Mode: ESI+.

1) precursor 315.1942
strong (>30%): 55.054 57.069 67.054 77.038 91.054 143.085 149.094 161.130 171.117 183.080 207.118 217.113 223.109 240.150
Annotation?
Composition C20H27O3+; not identified further. Estimated probability 0.97. tR 20.6 min.
Peaks:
  m/z 183.080 C13H11O+
  m/z 171.117 C13H15+
  m/z 143.085 C11H11+
  m/z 91.054 C7H7+
  m/z 77.038 C6H5+
  m/z 67.054 C5H7+
  m/z 57.069 C4H9+
  m/z 55.054 C4H7+

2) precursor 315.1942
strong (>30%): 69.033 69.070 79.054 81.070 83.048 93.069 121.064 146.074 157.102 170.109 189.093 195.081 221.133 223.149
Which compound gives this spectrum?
Composition C20H27O3+; not identified further. Estimated probability 0.99. tR 20.6 min.
Peaks:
  m/z 223.149 C17H19+
  m/z 221.133 C17H17+
  m/z 170.109 C13H14+•
  m/z 157.102 C12H13+
  m/z 121.064 C8H9O+
  m/z 93.069 C7H9+
  m/z 81.070 C6H9+
  m/z 79.054 C6H7+
  m/z 69.070 C5H9+
  m/z 69.033 C4H5O+

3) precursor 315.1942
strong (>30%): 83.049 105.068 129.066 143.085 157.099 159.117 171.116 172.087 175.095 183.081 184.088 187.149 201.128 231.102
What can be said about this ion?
Composition C20H27O3+; not identified further. Estimated probability 0.97. tR 19.5 min.
Peaks:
  m/z 231.102 C14H15O3+
  m/z 201.128 C14H17O+
  m/z 187.149 C14H19+
  m/z 184.088 C13H12O+•
  m/z 183.081 C13H11O+
  m/z 171.116 C13H15+
  m/z 159.117 C12H15+
  m/z 143.085 C11H11+
  m/z 83.049 C5H7O+

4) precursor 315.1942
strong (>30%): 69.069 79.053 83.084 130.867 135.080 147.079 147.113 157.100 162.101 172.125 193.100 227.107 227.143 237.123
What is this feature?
Composition C20H27O3+; not identified further. Estimated probability 0.97. tR 20.7 min.
Peaks:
  m/z 227.143 C16H19O+
  m/z 227.107 C15H15O2+
  m/z 172.125 C13H16+•
  m/z 135.080 C9H11O+
  m/z 79.053 C6H7+
  m/z 69.069 C5H9+

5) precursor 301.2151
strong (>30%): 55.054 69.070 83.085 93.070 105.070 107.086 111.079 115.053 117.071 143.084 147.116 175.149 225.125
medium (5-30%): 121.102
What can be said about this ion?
Composition C20H29O2+; not identified further. Estimated probability 0.97. tR 19.5 min.
Peaks:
  m/z 175.149 C13H19+
  m/z 147.116 C11H15+
  m/z 107.086 C8H11+
  m/z 105.070 C8H9+
  m/z 93.070 C7H9+
  m/z 83.085 C6H11+
  m/z 69.070 C5H9+
  m/z 55.054 C4H7+

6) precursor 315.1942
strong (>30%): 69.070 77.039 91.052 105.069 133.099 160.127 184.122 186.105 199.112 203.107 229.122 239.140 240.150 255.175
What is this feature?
Composition C20H27O3+; not identified further. Estimated probability 0.98. tR 20.6 min.
Peaks:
  m/z 255.175 C18H23O+
  m/z 240.150 C17H20O+•
  m/z 229.122 C15H17O2+
  m/z 203.107 C13H15O2+
  m/z 199.112 C14H15O+
  m/z 186.105 C13H14O+•
  m/z 105.069 C8H9+
  m/z 77.039 C6H5+
  m/z 69.070 C5H9+

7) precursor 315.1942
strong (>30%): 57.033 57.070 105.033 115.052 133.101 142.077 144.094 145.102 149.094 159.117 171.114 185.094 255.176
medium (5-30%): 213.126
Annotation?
Composition C20H27O3+; not identified further. Estimated probability 0.99. tR 20.4 min.
Peaks:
  m/z 159.117 C12H15+
  m/z 145.102 C11H13+
  m/z 144.094 C11H12+•
  m/z 142.077 C11H10+•
  m/z 133.101 C10H13+
  m/z 105.033 C7H5O+
  m/z 57.070 C4H9+
  m/z 57.033 C3H5O+

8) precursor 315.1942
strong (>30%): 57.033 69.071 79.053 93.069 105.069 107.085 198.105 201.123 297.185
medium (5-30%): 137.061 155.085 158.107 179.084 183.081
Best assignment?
Composition C20H27O3+; not identified further. Estimated probability 1.00. tR 19.5 min.
Peaks:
  m/z 297.185 C20H25O2+
  m/z 198.105 C14H14O+•
  m/z 183.081 C13H11O+
  m/z 155.085 C12H11+
  m/z 137.061 C8H9O2+
  m/z 107.085 C8H11+
  m/z 105.069 C8H9+
  m/z 69.071 C5H9+
  m/z 57.033 C3H5O+

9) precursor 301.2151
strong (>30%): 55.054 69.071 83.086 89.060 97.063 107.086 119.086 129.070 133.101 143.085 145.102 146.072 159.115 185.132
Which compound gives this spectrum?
Composition C20H29O2+; not identified further. Estimated probability 0.99. tR 19.4 min.
Peaks:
  m/z 185.132 C14H17+
  m/z 146.072 C10H10O+•
  m/z 143.085 C11H11+
  m/z 133.101 C10H13+
  m/z 129.070 C10H9+
  m/z 119.086 C9H11+
  m/z 107.086 C8H11+
  m/z 83.086 C6H11+
  m/z 55.054 C4H7+

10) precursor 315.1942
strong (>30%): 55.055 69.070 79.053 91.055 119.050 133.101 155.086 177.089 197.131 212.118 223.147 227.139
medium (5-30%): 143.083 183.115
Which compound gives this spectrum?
Composition C20H27O3+; not identified further. Estimated probability 0.99. tR 19.4 min.
Peaks:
  m/z 155.086 C12H11+
  m/z 133.101 C10H13+
  m/z 119.050 C8H7O+
  m/z 91.055 C7H7+
  m/z 69.070 C5H9+
  m/z 55.055 C4H7+

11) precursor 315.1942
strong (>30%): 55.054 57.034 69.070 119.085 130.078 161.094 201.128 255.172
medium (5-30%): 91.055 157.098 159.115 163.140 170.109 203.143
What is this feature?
Composition C20H27O3+; not identified further. Estimated probability 0.98. tR 20.2 min.
Peaks:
  m/z 203.143 C14H19O+
  m/z 201.128 C14H17O+
  m/z 170.109 C13H14+•
  m/z 130.078 C10H10+•
  m/z 119.085 C9H11+
  m/z 91.055 C7H7+
  m/z 69.070 C5H9+
  m/z 57.034 C3H5O+
  m/z 55.054 C4H7+

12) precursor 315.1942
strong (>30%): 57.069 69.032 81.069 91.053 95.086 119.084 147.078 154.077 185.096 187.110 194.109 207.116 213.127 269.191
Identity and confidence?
Composition C20H27O3+; not identified further. Estimated probability 0.99. tR 20.3 min.
Peaks:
  m/z 269.191 C19H25O+
  m/z 213.127 C15H17O+
  m/z 194.109 C15H14+•
  m/z 185.096 C13H13O+
  m/z 95.086 C7H11+
  m/z 81.069 C6H9+
  m/z 57.069 C4H9+

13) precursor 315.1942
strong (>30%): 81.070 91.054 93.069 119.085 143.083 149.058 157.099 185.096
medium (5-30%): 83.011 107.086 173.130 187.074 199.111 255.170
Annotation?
Composition C20H27O3+; not identified further. Estimated probability 0.99. tR 19.5 min.
Peaks:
  m/z 199.111 C14H15O+
  m/z 185.096 C13H13O+
  m/z 119.085 C9H11+
  m/z 107.086 C8H11+
  m/z 93.069 C7H9+
  m/z 91.054 C7H7+
  m/z 81.070 C6H9+

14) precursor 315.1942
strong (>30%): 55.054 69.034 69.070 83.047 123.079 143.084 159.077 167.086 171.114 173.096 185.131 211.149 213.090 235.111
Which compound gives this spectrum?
Composition C20H27O3+; not identified further. Estimated probability 0.99. tR 20.4 min.
Peaks:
  m/z 235.111 C17H15O+
  m/z 213.090 C14H13O2+
  m/z 211.149 C16H19+
  m/z 173.096 C12H13O+
  m/z 167.086 C13H11+
  m/z 69.070 C5H9+
  m/z 69.034 C4H5O+
  m/z 55.054 C4H7+

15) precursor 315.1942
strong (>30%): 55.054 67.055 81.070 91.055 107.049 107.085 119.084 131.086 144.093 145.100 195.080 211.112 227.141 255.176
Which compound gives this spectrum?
Composition C20H27O3+; not identified further. Estimated probability 0.98. tR 20.3 min.
Peaks:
  m/z 211.112 C15H15O+
  m/z 144.093 C11H12+•
  m/z 131.086 C10H11+
  m/z 107.085 C8H11+
  m/z 107.049 C7H7O+
  m/z 91.055 C7H7+
  m/z 81.070 C6H9+
  m/z 67.055 C5H7+
  m/z 55.054 C4H7+

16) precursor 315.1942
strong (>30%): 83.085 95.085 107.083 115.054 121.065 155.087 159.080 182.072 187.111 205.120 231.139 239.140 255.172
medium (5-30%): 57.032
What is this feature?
Composition C20H27O3+; not identified further. Estimated probability 0.97. tR 20.5 min.
Peaks:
  m/z 231.139 C15H19O2+
  m/z 187.111 C13H15O+
  m/z 182.072 C13H10O+•
  m/z 159.080 C11H11O+
  m/z 121.065 C8H9O+
  m/z 115.054 C9H7+
  m/z 95.085 C7H11+
  m/z 83.085 C6H11+
Structure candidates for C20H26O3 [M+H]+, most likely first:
  Jolkinolide A, CC1=C2C(=CC3C4(C)CCCC(C)(C)C4CCC34OC24)OC1=O 0.13
  COC1=CC2=CC(=O)C3C4CCC(=O)C4(C)CCC3C2(C)CC1 0.08
  not listed 0.79

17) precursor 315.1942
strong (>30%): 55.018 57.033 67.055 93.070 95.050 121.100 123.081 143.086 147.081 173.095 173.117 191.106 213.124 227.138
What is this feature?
Composition C20H27O3+; not identified further. Estimated probability 0.98. tR 20.0 min.
Peaks:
  m/z 191.106 C12H15O2+
  m/z 173.117 C9H17O3+
  m/z 147.081 C10H11O+
  m/z 143.086 C11H11+
  m/z 123.081 C8H11O+
  m/z 95.050 C6H7O+
  m/z 93.070 C7H9+
  m/z 67.055 C5H7+
  m/z 57.033 C3H5O+
  m/z 55.018 C3H3O+

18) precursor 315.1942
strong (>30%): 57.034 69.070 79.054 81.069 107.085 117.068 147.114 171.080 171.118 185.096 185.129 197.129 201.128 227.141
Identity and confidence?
Composition C20H27O3+; not identified further. Estimated probability 0.98. tR 20.5 min.
Peaks:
  m/z 201.128 C14H17O+
  m/z 185.096 C13H13O+
  m/z 171.080 C12H11O+
  m/z 107.085 C8H11+
  m/z 81.069 C6H9+
  m/z 79.054 C6H7+
  m/z 69.070 C5H9+
  m/z 57.034 C3H5O+
Structure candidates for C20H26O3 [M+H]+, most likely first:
  Jolkinolide A, CC1=C2C(=CC3C4(C)CCCC(C)(C)C4CCC34OC24)OC1=O 0.10
  not listed 0.90

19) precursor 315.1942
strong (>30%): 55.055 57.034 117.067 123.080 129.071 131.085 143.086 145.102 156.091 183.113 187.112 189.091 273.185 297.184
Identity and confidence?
Composition C20H27O3+; not identified further. Estimated probability 0.99. tR 20.7 min.
Peaks:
  m/z 297.184 C20H25O2+
  m/z 273.185 C18H25O2+
  m/z 189.091 C12H13O2+
  m/z 187.112 C13H15O+
  m/z 145.102 C11H13+
  m/z 143.086 C11H11+
  m/z 131.085 C10H11+
  m/z 129.071 C10H9+
  m/z 123.080 C8H11O+
  m/z 57.034 C3H5O+
  m/z 55.055 C4H7+

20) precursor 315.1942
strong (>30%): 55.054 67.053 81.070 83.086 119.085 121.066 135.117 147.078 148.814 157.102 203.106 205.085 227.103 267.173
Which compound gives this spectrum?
Composition C20H27O3+; not identified further. Estimated probability 0.99. tR 20.6 min.
Peaks:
  m/z 157.102 C12H13+
  m/z 135.117 C10H15+
  m/z 121.066 C8H9O+
  m/z 119.085 C9H11+
  m/z 83.086 C6H11+
  m/z 81.070 C6H9+
  m/z 55.054 C4H7+
Structure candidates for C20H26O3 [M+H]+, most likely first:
  Estradiol acetate, CC(=O)Oc1ccc2c(c1)CCC1C2CCC2(C)C(O)CCC12 0.23
  Jolkinolide A, CC1=C2C(=CC3C4(C)CCCC(C)(C)C4CCC34OC24)OC1=O 0.05
  not listed 0.72

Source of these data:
Organism or sample type: Sandwithia guyanensis
MS platform: 6520 Quadrupole Time-of-Flight LC/MS
Preparation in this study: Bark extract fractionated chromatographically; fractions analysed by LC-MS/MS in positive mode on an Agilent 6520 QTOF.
Material: bark
Fraction: F6
Project: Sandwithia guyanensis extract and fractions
